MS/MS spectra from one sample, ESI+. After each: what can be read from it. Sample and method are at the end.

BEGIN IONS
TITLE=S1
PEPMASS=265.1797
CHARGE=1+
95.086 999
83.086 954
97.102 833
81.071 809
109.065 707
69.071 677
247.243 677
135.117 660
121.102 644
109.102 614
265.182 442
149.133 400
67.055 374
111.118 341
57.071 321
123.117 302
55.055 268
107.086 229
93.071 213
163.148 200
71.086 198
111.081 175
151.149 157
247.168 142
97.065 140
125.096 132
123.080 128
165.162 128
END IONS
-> Fragments: 95.086 C7H11+, 83.086 C6H11+. Ion formula C16H25O3+; adduct and structure open. RT = 13.0 min

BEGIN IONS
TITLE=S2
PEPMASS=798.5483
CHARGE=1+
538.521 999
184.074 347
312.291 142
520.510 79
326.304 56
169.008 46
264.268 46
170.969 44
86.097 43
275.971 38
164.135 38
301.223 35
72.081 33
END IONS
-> Likely formula C40H80NO12P ([M+H]+, ion C40H81NO12P+). Class: Sphingolipids. RT = 13.1 min

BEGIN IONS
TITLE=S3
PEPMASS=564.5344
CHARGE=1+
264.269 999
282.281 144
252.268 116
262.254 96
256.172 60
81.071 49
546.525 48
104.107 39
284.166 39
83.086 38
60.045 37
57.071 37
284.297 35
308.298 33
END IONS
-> ceramide; Cer 18:1;O2/18:1; C36H69NO3; [M+H]+. RT = 13.0 min

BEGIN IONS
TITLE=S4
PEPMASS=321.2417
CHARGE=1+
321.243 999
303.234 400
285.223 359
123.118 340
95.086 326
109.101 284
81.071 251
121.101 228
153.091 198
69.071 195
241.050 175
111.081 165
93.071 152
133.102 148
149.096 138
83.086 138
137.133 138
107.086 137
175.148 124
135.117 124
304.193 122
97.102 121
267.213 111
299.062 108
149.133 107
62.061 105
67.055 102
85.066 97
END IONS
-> Ion formula C20H33O3+; adduct and structure open. RT = 13.2 min

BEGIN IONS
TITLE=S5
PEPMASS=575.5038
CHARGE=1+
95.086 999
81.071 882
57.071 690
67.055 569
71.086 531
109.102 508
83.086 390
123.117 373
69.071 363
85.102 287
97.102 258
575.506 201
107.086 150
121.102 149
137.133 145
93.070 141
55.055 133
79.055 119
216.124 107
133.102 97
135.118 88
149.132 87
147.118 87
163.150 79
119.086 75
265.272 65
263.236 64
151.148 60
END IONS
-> Likely formula C37H68O5 ([M+H-H2O]+, ion C37H67O4+). RT = 13.2 min

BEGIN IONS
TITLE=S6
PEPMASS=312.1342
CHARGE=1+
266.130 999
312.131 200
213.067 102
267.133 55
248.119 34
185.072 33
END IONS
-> Main product ions: 266.130 C16H16N3O+, 213.067 C12H9N2O2+. Likely formula C17H17N3O3 ([M+H]+, ion C17H18N3O3+). RT = 13.0 min.
Possible structures for C17H17N3O3 [M+H]+ (probability): CC(C)C(NC(=O)c1cc2c(cn1)[nH]c1ccccc12)C(=O)O (0.31) | CC(C)C(NC(=O)c1nccc2c1[nH]c1ccccc12)C(=O)O (in silico) (0.09) | something else (0.60)

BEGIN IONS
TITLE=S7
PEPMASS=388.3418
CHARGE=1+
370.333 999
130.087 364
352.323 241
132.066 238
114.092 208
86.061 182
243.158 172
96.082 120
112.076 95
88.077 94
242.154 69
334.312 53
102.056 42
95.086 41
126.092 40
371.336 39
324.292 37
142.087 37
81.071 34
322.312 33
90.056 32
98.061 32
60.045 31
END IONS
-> Fragment formulas: 370.333 C22H44NO3+, 352.323 C22H42NO2+, 132.066 C5H10NO3+, 130.087 C6H12NO2+, 114.092 C6H12NO+, 86.061 C4H8NO+. Likely formula C22H45NO4 ([M+H]+, ion C22H46NO4+). RT = 13.0 min

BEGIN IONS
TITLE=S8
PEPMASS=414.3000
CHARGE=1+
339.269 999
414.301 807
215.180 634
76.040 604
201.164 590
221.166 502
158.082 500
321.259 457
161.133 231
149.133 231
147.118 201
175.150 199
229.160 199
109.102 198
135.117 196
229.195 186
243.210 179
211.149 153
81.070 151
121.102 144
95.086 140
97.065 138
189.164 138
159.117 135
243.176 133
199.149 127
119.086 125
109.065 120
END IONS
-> Ion formula C26H40NO3+; adduct and structure open. Class: Steroids and steroid derivatives. RT = 13.1 min

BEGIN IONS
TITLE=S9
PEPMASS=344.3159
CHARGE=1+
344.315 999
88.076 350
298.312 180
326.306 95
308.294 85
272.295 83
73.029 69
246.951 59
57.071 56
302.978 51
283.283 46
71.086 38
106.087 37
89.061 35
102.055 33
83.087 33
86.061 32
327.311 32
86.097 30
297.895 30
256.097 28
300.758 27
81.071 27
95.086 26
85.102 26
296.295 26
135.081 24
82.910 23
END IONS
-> Ion formula C20H42NO3+; adduct and structure open. RT = 13.1 min

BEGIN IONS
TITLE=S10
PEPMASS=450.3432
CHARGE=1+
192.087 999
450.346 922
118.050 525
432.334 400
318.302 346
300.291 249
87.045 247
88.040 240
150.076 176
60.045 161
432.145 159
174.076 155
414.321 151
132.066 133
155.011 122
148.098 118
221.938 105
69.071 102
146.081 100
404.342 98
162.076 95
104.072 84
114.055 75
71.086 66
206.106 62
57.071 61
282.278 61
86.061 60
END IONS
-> Likely formula C23H47NO7 ([M+H]+, ion C23H48NO7+). RT = 13.1 min

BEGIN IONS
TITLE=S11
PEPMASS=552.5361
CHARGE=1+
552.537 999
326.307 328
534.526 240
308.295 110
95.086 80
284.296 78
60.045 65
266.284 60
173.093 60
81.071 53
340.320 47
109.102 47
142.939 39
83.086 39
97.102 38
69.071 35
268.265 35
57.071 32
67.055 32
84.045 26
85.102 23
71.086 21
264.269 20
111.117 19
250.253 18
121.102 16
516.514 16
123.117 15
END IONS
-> Ion formula C35H70NO3+; adduct and structure open. RT = 13.2 min

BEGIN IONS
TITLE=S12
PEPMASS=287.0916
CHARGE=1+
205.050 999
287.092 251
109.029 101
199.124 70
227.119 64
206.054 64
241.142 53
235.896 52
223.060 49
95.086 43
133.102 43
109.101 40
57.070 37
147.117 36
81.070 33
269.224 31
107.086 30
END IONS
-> Peaks explained: 223.060 C11H11O5+, 205.050 C11H9O4+, 109.029 C6H5O2+. Level 4: C16H14O5 | [M+H]+. RT = 13.2 min

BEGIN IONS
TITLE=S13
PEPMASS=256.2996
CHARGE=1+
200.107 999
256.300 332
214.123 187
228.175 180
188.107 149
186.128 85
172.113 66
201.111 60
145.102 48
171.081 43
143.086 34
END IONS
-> No annotation. RT = 13.1 min

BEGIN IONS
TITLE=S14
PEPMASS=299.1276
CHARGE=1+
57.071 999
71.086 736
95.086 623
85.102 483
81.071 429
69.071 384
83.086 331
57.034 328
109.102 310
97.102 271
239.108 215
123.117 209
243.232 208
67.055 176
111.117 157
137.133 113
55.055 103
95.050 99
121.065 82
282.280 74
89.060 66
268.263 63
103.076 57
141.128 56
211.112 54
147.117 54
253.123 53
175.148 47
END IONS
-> Fragments: 95.086 C7H11+, 85.102 C6H13+, 81.071 C6H9+, 71.086 C5H11+, 69.071 C5H9+, 57.071 C4H9+. Ion formula C18H19O4+; adduct and structure open. RT = 13.1 min

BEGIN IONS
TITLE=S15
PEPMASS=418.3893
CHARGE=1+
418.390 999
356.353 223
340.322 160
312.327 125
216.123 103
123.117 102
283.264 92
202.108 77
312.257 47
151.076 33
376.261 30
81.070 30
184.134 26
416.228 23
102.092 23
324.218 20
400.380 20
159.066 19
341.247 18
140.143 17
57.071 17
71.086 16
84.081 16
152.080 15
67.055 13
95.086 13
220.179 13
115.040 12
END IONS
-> Fragment formulas: 356.353 C22H46NO2+, 340.322 C21H42NO2+, 312.327 C20H42NO+. Level 4: C24H52NO4+. RT = 13.2 min

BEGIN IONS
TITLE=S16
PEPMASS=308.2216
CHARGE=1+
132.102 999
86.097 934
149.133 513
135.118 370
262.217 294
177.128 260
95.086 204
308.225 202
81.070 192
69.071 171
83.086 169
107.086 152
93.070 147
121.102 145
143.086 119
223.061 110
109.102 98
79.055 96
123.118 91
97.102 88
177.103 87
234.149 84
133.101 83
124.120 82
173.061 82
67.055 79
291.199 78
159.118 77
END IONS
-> Ion formula C18H30NO3+; adduct and structure open. RT = 13.0 min

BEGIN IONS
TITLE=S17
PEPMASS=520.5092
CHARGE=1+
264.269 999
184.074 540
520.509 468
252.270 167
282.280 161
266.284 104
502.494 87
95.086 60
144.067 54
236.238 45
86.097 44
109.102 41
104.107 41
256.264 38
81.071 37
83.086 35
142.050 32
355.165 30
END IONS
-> Main product ions: 282.280 C18H36NO+, 264.269 C18H34N+, 252.270 C17H34N+. Precursor ion composition C34H66NO2+; no structure assigned. RT = 13.0 min

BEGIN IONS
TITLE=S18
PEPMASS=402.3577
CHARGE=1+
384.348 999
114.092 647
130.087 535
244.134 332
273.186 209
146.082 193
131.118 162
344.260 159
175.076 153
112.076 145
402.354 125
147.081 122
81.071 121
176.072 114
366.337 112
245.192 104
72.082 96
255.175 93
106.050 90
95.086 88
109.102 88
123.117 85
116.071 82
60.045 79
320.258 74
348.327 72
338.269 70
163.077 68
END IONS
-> Likely formula C23H47NO4 ([M+H]+, ion C23H48NO4+). RT = 13.1 min

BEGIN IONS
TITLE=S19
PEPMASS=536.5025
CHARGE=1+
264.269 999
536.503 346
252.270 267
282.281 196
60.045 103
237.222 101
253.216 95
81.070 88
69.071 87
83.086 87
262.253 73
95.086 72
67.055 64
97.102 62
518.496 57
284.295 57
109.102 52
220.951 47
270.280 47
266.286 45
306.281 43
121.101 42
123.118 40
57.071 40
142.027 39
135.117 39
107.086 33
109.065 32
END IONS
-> Assigned ions: 282.281 C18H36NO+, 264.269 C18H34N+, 252.270 C17H34N+, 60.045 C2H6NO+. Level 3: Cer 18:1;O2/16:1 | C34H65NO3 | [M+H]+. RT = 13.1 min

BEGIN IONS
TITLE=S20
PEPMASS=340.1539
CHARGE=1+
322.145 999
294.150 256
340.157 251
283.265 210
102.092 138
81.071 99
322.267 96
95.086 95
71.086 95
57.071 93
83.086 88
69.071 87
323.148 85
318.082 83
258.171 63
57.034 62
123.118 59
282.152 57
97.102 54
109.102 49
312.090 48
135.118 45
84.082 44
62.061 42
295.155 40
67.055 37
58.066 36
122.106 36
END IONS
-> Tentative composition C20H22NO4+. RT = 13.1 min

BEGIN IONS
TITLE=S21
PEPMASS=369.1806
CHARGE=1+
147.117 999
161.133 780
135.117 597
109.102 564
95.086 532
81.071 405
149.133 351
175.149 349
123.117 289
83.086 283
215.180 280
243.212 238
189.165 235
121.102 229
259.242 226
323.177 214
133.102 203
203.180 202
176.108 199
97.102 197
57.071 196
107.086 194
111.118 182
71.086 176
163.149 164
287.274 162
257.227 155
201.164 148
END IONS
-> Tentative composition C21H25N2O4+. Another ion of the same compound would help confirm this. RT = 13.1 min

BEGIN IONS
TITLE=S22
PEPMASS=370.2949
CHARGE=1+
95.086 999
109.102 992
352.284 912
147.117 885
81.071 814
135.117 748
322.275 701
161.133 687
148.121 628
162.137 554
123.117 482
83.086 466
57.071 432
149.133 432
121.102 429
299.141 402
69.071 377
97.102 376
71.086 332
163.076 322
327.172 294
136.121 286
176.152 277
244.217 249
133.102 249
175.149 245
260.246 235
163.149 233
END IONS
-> Ion formula C21H40NO4+; adduct and structure open. RT = 13.2 min

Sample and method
Source given for the study: cereal vinegar sediment (food)
MS platform: Q Exactive HF-X
Study design: Untargeted LC-MS/MS profiling of the metabolite composition of cereal vinegar sediment, a precipitate from traditional grain vinegar. Runs are replicate extracts of the same sediment in positive mode; the hepatoprotective mouse study is not part of these runs.
Method: positive mode, HSS T3, Q Exactive HF-X
Material: cereal vinegar sediment
Extract: 80% methanol
Title: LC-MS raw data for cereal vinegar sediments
Tags: cereal vinegar sediment, LC-MS
Accession: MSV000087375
